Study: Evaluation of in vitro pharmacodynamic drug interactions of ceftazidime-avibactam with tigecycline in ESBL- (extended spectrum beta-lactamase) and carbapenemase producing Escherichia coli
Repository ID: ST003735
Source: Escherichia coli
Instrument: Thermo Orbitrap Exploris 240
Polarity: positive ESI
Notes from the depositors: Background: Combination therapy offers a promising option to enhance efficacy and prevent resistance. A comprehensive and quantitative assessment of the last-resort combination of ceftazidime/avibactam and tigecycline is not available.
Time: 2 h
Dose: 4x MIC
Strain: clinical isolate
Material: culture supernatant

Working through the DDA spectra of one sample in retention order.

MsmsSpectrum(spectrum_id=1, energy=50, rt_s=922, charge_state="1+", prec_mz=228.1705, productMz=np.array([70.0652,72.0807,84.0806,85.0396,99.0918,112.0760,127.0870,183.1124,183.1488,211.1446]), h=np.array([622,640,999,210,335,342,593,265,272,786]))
The ion is C11H22N3O2+. Confidence 0.97.
Assigned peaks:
  211.1446 = C11H19N2O2+ loss of NH3
  183.1488 = C10H19N2O+ loss of CH3NO
  183.1124 = C9H15N2O2+ loss of C2H7N
  127.0870 = C6H11N2O+
  112.0760 = C6H10NO+
  99.0918 = C5H11N2+
  85.0396 = C3H5N2O+
  84.0806 = C5H10N+
  72.0807 = C4H10N+
  70.0652 = C4H8N+

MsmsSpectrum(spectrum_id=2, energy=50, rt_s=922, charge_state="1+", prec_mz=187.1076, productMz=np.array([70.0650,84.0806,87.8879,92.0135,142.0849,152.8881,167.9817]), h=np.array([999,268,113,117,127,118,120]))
The ion is C8H15N2O3+. May be an in-source fragment. Confidence 1.00.
Assigned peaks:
  84.0806 = C5H10N+
  70.0650 = C4H8N+

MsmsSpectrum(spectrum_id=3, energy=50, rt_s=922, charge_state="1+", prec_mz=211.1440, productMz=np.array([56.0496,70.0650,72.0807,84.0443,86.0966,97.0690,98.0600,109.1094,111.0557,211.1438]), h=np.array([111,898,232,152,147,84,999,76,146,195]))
The ion is C11H19N2O2+. Class: Carboxylic acids and derivatives. Confidence 1.00.
Assigned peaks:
  211.1438 = C11H19N2O2+ (precursor)
  111.0557 = C5H7N2O+
  98.0600 = C5H8NO+
  86.0966 = C5H12N+
  84.0443 = C4H6NO+
  72.0807 = C4H10N+
  70.0650 = C4H8N+
  56.0496 = C3H6N+
